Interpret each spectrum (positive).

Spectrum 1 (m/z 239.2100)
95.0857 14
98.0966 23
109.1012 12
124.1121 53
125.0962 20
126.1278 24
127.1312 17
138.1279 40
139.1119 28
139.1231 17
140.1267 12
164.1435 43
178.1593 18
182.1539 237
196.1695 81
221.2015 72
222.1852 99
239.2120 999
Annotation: Likely formula C14H26N2O ([M+H]+, ion C14H27N2O+). (p = 0.71). Elutes at 1185 s.
Peak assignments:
- 95.0857: C7H11+
- 98.0966: C6H12N+
- 109.1012: C8H13+
- 124.1121: C8H14N+
- 125.0962: C8H13O+
- 126.1278: C8H16N+
- 138.1279: C9H16N+
- 139.1119: C9H15O+
- 139.1231: C8H15N2+
- 164.1435: C11H18N+
- 178.1593: C12H20N+
- 182.1539: C11H20NO+
- 196.1695: C12H22NO+
- 221.2015: C14H25N2+
- 222.1852: C14H24NO+
- 239.2120: C14H27N2O+ (precursor)

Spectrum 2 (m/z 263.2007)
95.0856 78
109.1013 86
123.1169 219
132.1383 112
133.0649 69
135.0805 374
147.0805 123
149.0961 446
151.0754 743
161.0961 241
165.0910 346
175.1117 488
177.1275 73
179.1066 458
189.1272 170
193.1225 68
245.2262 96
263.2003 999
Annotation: Ion formula C17H27O2+; adduct and structure open. (p = 0.99). Elutes at 1185 s.
Peak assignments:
- 95.0856: C7H11+
- 109.1013: C8H13+
- 123.1169: C9H15+
- 133.0649: C9H9O+
- 135.0805: C9H11O+
- 147.0805: C10H11O+
- 149.0961: C10H13O+
- 151.0754: C9H11O2+
- 161.0961: C11H13O+
- 165.0910: C10H13O2+
- 175.1117: C12H15O+
- 177.1275: C12H17O+
- 179.1066: C11H15O2+
- 189.1272: C13H17O+
- 193.1225: C12H17O2+
- 263.2003: C17H27O2+ (precursor)

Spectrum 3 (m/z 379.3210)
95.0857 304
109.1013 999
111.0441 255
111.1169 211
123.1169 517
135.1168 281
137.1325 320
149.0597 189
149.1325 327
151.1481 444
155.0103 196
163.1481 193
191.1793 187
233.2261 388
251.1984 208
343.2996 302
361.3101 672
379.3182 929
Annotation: Ion formula C24H43O3+; adduct and structure open. (p = 0.98). Elutes at 1198 s.
Peak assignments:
- 95.0857: C7H11+
- 109.1013: C8H13+
- 111.0441: C6H7O2+
- 111.1169: C8H15+
- 123.1169: C9H15+
- 135.1168: C10H15+
- 137.1325: C10H17+
- 149.0597: C9H9O2+
- 149.1325: C11H17+
- 151.1481: C11H19+
- 163.1481: C12H19+
- 191.1793: C14H23+
- 233.2261: C17H29+
- 343.2996: C24H39O+
- 361.3101: C24H41O2+
- 379.3182: C24H43O3+ (precursor)

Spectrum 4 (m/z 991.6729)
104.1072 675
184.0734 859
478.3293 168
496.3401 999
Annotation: Ion formula C48H101N2O14P2+; adduct and structure open. (p = 0.99). Elutes at 1201 s.
Peak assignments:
- 104.1072: C5H14NO+
- 184.0734: C5H15NO4P+

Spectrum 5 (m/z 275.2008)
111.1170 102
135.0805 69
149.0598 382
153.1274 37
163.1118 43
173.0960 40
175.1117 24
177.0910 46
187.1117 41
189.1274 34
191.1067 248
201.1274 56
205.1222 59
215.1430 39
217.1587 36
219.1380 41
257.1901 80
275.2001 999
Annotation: Ion formula C18H27O2+; adduct and structure open. (p = 0.99). Elutes at 1202 s.
Peak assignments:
- 111.1170: C8H15+
- 135.0805: C9H11O+
- 149.0598: C9H9O2+
- 153.1274: C10H17O+
- 163.1118: C11H15O+
- 173.0960: C12H13O+
- 175.1117: C12H15O+
- 177.0910: C11H13O2+
- 187.1117: C13H15O+
- 189.1274: C13H17O+
- 191.1067: C12H15O2+
- 201.1274: C14H17O+
- 205.1222: C13H17O2+
- 215.1430: C15H19O+
- 217.1587: C15H21O+
- 219.1380: C14H19O2+
- 257.1901: C18H25O+
- 275.2001: C18H27O2+ (precursor)

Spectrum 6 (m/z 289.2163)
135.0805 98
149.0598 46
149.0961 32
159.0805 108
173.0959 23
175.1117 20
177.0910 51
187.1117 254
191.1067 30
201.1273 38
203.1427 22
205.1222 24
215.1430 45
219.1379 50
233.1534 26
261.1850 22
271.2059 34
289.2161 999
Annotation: Ion formula C19H29O2+; adduct and structure open. (p = 0.98). Elutes at 1208 s.
Peak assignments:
- 135.0805: C9H11O+
- 149.0598: C9H9O2+
- 149.0961: C10H13O+
- 159.0805: C11H11O+
- 173.0959: C12H13O+
- 175.1117: C12H15O+
- 177.0910: C11H13O2+
- 187.1117: C13H15O+
- 191.1067: C12H15O2+
- 201.1273: C14H17O+
- 203.1427: C14H19O+
- 205.1222: C13H17O2+
- 215.1430: C15H19O+
- 219.1379: C14H19O2+
- 233.1534: C15H21O2+
- 261.1850: C17H25O2+
- 271.2059: C19H27O+
- 289.2161: C19H29O2+ (precursor)

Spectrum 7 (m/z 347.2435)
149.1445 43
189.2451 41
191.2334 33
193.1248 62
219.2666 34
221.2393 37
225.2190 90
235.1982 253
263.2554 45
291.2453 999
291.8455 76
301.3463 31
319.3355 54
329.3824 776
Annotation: Unknown. Elutes at 1215 s.

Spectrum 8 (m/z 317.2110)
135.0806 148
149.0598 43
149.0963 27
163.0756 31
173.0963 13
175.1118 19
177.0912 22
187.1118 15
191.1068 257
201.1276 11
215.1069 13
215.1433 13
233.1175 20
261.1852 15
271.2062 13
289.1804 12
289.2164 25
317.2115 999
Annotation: Ion formula C20H29O3+; adduct and structure open. (p = 0.99). Elutes at 1235 s.
Peak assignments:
- 135.0806: C9H11O+
- 149.0598: C9H9O2+
- 149.0963: C10H13O+
- 163.0756: C10H11O2+
- 173.0963: C12H13O+
- 175.1118: C12H15O+
- 177.0912: C11H13O2+
- 187.1118: C13H15O+
- 191.1068: C12H15O2+
- 201.1276: C14H17O+
- 215.1069: C14H15O2+
- 215.1433: C15H19O+
- 233.1175: C14H17O3+
- 261.1852: C17H25O2+
- 271.2062: C19H27O+
- 289.1804: C18H25O3+
- 289.2164: C19H29O2+
- 317.2115: C20H29O3+ (precursor)

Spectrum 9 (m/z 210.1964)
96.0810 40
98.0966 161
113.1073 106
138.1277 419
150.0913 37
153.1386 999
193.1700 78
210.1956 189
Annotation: Likely formula C12H23N3 ([M+H]+, ion C12H24N3+). (p = 0.85). Elutes at 1237 s.
Peak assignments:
- 98.0966: C6H12N+
- 113.1073: C6H13N2+
- 138.1277: C9H16N+
- 153.1386: C9H17N2+
- 193.1700: C12H21N2+
- 210.1956: C12H24N3+ (precursor)

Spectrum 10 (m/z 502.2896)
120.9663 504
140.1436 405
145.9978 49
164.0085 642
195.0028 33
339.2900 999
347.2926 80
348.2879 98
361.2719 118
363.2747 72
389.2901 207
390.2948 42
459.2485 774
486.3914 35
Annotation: Likely formula C23H46NO7P ([M+Na]+, ion C23H46NNaO7P+). (p = 0.96). Elutes at 1244 s.
Peak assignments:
- 140.1436: C9H18N+
- 145.9978: C2H6NNaO3P+
- 164.0085: C2H8NNaO4P+
- 339.2900: C21H39O3+
- 347.2926: C21H40NaO2+
- 361.2719: C21H38NaO3+
- 459.2485: C21H41NaO7P+

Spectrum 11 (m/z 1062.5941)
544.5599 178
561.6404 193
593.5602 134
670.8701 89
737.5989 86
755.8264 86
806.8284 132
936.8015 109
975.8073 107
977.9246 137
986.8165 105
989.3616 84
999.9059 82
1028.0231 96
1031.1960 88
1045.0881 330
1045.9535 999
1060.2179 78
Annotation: Unknown. Elutes at 1257 s.

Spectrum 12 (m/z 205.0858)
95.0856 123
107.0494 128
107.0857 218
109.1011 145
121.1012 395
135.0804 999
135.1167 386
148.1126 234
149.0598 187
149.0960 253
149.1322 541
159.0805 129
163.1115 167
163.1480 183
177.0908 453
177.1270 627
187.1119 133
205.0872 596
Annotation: Ion formula C12H13O3+; adduct and structure open. (p = 0.94). Elutes at 1261 s.
Peak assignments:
- 107.0494: C7H7O+
- 107.0857: C8H11+
- 121.1012: C9H13+
- 135.0804: C9H11O+
- 149.0598: C9H9O2+
- 149.0960: C10H13O+
- 159.0805: C11H11O+
- 177.0908: C11H13O2+
- 205.0872: C12H13O3+ (precursor)

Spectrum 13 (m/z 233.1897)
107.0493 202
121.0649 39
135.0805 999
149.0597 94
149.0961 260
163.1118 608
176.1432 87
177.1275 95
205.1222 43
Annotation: Ion formula C16H25O+; adduct and structure open. (p = 1.00). Elutes at 1263 s.
Peak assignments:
- 107.0493: C7H7O+
- 135.0805: C9H11O+
- 149.0961: C10H13O+
- 163.1118: C11H15O+
- 177.1275: C12H17O+
Chance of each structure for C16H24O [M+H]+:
- 6-ethoxy-1,1,4,4-tetramethyl-2,3-dihydronaphthalene, CCOc1ccc2c(c1)C(C)(C)CCC2(C)C: 0.06
- 3-ethyl-5,5,8,8-tetramethyl-6,7-dihydronaphthalen-2-ol, CCc1cc2c(cc1O)C(C)(C)CCC2(C)C: 0.05
- other: 0.89

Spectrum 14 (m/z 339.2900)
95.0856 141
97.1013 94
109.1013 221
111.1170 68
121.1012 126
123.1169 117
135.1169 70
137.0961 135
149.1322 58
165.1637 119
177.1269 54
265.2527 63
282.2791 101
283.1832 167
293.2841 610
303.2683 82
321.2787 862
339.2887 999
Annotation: Ion formula C21H39O3+; adduct and structure open. (p = 1.00). Elutes at 1273 s.
Peak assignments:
- 95.0856: C7H11+
- 97.1013: C7H13+
- 109.1013: C8H13+
- 111.1170: C8H15+
- 121.1012: C9H13+
- 123.1169: C9H15+
- 135.1169: C10H15+
- 137.0961: C9H13O+
- 149.1322: C11H17+
- 165.1637: C12H21+
- 177.1269: C12H17O+
- 265.2527: C18H33O+
- 293.2841: C20H37O+
- 303.2683: C21H35O+
- 321.2787: C21H37O2+
- 339.2887: C21H39O3+ (precursor)

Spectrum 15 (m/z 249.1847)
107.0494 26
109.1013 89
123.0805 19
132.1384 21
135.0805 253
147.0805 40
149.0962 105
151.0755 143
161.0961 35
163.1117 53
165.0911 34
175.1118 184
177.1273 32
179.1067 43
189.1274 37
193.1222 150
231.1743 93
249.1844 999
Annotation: Likely formula C16H24O2 ([M+H]+, ion C16H25O2+). (p = 0.97). Elutes at 1292 s.
Peak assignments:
- 107.0494: C7H7O+
- 109.1013: C8H13+
- 123.0805: C8H11O+
- 135.0805: C9H11O+
- 147.0805: C10H11O+
- 149.0962: C10H13O+
- 151.0755: C9H11O2+
- 161.0961: C11H13O+
- 163.1117: C11H15O+
- 165.0911: C10H13O2+
- 175.1118: C12H15O+
- 177.1273: C12H17O+
- 179.1067: C11H15O2+
- 189.1274: C13H17O+
- 193.1222: C12H17O2+
- 231.1743: C16H23O+
- 249.1844: C16H25O2+ (precursor)

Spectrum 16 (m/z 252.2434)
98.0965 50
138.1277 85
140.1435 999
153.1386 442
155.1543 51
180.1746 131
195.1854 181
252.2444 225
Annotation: Likely formula C15H29N3 ([M+H]+, ion C15H30N3+). (p = 0.98). Elutes at 1295 s.
Peak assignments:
- 98.0965: C6H12N+
- 138.1277: C9H16N+
- 140.1435: C9H18N+
- 153.1386: C9H17N2+
- 155.1543: C9H19N2+
- 180.1746: C12H22N+
- 195.1854: C12H23N2+
- 252.2444: C15H30N3+ (precursor)

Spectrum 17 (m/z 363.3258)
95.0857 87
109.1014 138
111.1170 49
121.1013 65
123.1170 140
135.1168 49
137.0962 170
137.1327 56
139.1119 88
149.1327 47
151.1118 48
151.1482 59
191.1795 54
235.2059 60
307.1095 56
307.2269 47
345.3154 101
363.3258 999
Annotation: Ion formula probably C24H43O2+. (p = 0.81). Elutes at 1295 s.
Peak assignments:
- 95.0857: C7H11+
- 109.1014: C8H13+
- 111.1170: C8H15+
- 121.1013: C9H13+
- 123.1170: C9H15+
- 135.1168: C10H15+
- 137.0962: C9H13O+
- 137.1327: C10H17+
- 139.1119: C9H15O+
- 149.1327: C11H17+
- 151.1118: C10H15O+
- 151.1482: C11H19+
- 191.1795: C14H23+
- 235.2059: C16H27O+
- 345.3154: C24H41O+
- 363.3258: C24H43O2+ (precursor)

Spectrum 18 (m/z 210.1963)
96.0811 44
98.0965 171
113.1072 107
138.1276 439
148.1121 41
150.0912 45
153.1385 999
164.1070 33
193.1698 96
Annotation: Likely formula C12H23N3 ([M+H]+, ion C12H24N3+). (p = 0.85). Elutes at 1298 s.
Peak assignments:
- 96.0811: C6H10N+
- 98.0965: C6H12N+
- 113.1072: C6H13N2+
- 138.1276: C9H16N+
- 153.1385: C9H17N2+
- 193.1698: C12H21N2+

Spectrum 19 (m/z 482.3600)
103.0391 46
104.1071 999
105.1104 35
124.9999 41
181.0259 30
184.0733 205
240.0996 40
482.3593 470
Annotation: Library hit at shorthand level: LPC O-16:0 | C24H52NO6P | [M+H]+. Could also be PC O-16:0. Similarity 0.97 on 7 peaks. Elutes at 1314 s.
Peak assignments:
- 104.1071: C5H14NO+
- 124.9999: C2H6O4P+
- 181.0259: C5H10O5P+
- 184.0733: C5H15NO4P+
- 240.0996: C8H19NO5P+
- 482.3593: C24H53NO6P+ (precursor)

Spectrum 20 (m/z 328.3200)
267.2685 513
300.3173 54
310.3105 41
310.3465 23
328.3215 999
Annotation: Ion formula C20H42NO2+; adduct and structure open. (p = 1.00). Elutes at 1319 s.
Peak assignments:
- 267.2685: C18H35O+
- 310.3105: C20H40NO+
- 328.3215: C20H42NO2+ (precursor)

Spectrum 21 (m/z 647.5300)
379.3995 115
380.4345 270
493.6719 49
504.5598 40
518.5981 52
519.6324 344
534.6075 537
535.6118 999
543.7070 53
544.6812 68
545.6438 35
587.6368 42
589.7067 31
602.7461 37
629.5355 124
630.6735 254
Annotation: No confident match or formula. Elutes at 1330 s.

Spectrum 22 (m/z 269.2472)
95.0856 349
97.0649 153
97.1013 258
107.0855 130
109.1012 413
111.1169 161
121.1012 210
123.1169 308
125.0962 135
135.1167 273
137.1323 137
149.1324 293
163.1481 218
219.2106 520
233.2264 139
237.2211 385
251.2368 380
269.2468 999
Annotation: Ion formula C17H33O2+; adduct and structure open. (p = 1.00). Elutes at 1341 s.
Peak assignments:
- 95.0856: C7H11+
- 97.0649: C6H9O+
- 97.1013: C7H13+
- 107.0855: C8H11+
- 109.1012: C8H13+
- 111.1169: C8H15+
- 121.1012: C9H13+
- 123.1169: C9H15+
- 125.0962: C8H13O+
- 135.1167: C10H15+
- 137.1323: C10H17+
- 219.2106: C16H27+
- 233.2264: C17H29+
- 237.2211: C16H29O+
- 251.2368: C17H31O+
- 269.2468: C17H33O2+ (precursor)

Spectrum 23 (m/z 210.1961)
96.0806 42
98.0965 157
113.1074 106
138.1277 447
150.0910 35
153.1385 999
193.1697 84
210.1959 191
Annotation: Likely formula C12H23N3 ([M+H]+, ion C12H24N3+). (p = 0.85). Elutes at 1360 s.
Peak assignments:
- 96.0806: C6H10N+
- 98.0965: C6H12N+
- 113.1074: C6H13N2+
- 138.1277: C9H16N+
- 153.1385: C9H17N2+
- 193.1697: C12H21N2+
- 210.1959: C12H24N3+ (precursor)

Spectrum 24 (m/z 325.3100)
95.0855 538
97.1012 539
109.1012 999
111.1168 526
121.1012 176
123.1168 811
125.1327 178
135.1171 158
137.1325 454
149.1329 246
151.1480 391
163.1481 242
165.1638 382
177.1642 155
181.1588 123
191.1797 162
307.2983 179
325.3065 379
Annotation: Likely formula C21H40O2 ([M+H]+, ion C21H41O2+). (p = 0.89). Elutes at 1363 s.
Peak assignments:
- 95.0855: C7H11+
- 97.1012: C7H13+
- 109.1012: C8H13+
- 111.1168: C8H15+
- 121.1012: C9H13+
- 123.1168: C9H15+
- 125.1327: C9H17+
- 135.1171: C10H15+
- 137.1325: C10H17+
- 149.1329: C11H17+
- 151.1480: C11H19+
- 163.1481: C12H19+
- 165.1638: C12H21+
- 177.1642: C13H21+
- 181.1588: C12H21O+
- 307.2983: C21H39O+

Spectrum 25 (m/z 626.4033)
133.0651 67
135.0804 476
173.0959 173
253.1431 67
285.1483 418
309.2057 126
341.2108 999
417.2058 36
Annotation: Likely formula C37H52O7 ([M+NH4]+, ion C37H56NO7+). (p = 0.95). Elutes at 1365 s.
Peak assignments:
- 133.0651: C9H9O+
- 135.0804: C9H11O+
- 173.0959: C12H13O+
- 253.1431: C14H21O4+
- 285.1483: C18H21O3+
- 309.2057: C18H29O4+
- 341.2108: C22H29O3+

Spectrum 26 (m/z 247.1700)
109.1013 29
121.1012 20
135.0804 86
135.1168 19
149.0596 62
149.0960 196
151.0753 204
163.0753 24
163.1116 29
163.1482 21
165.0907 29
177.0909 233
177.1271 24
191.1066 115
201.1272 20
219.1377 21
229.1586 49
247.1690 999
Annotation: Ion formula C16H23O2+; adduct and structure open. (p = 1.00). Elutes at 1378 s.
Peak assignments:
- 109.1013: C8H13+
- 121.1012: C9H13+
- 135.0804: C9H11O+
- 135.1168: C10H15+
- 149.0596: C9H9O2+
- 149.0960: C10H13O+
- 151.0753: C9H11O2+
- 163.0753: C10H11O2+
- 163.1116: C11H15O+
- 163.1482: C12H19+
- 165.0907: C10H13O2+
- 177.0909: C11H13O2+
- 177.1271: C12H17O+
- 191.1066: C12H15O2+
- 201.1272: C14H17O+
- 219.1377: C14H19O2+
- 229.1586: C16H21O+
- 247.1690: C16H23O2+ (precursor)

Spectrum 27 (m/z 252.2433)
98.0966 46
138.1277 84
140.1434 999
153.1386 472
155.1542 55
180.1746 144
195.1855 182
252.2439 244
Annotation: Likely formula C15H29N3 ([M+H]+, ion C15H30N3+). (p = 0.98). Elutes at 1396 s.
Peak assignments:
- 98.0966: C6H12N+
- 138.1277: C9H16N+
- 140.1434: C9H18N+
- 153.1386: C9H17N2+
- 155.1542: C9H19N2+
- 180.1746: C12H22N+
- 195.1855: C12H23N2+
- 252.2439: C15H30N3+ (precursor)

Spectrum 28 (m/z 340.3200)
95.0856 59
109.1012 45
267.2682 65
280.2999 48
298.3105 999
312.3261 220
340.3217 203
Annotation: Ion formula C21H42NO2+; adduct and structure open. (p = 1.00). Elutes at 1404 s.
Peak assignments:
- 95.0856: C7H11+
- 109.1012: C8H13+
- 267.2682: C18H35O+
- 280.2999: C19H38N+
- 298.3105: C19H40NO+
- 312.3261: C20H42NO+
- 340.3217: C21H42NO2+ (precursor)
Chance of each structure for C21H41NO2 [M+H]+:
- N-acetyl-N-methyloctadecanamide, CCCCCCCCCCCCCCCCCC(=O)N(C)C(C)=O: 0.10
- other: 0.90

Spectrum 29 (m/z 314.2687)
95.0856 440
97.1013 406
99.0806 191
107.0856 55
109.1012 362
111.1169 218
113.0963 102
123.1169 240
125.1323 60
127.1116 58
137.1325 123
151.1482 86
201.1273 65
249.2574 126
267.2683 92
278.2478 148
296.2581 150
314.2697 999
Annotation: Likely formula C18H35NO3 ([M+H]+, ion C18H36NO3+). (p = 0.82). Elutes at 1405 s.
Peak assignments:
- 95.0856: C7H11+
- 97.1013: C7H13+
- 99.0806: C6H11O+
- 107.0856: C8H11+
- 109.1012: C8H13+
- 111.1169: C8H15+
- 113.0963: C7H13O+
- 123.1169: C9H15+
- 125.1323: C9H17+
- 127.1116: C8H15O+
- 137.1325: C10H17+
- 151.1482: C11H19+
- 278.2478: C18H32NO+
- 296.2581: C18H34NO2+
- 314.2697: C18H36NO3+ (precursor)

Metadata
Source: Homo sapiens
Instrument: LTQ Orbitrap Velos
Material: primary human airway epithelial cells
Time: 48 h
Method: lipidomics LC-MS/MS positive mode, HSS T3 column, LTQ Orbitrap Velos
Treatment: icMERS-CoV infection
Project: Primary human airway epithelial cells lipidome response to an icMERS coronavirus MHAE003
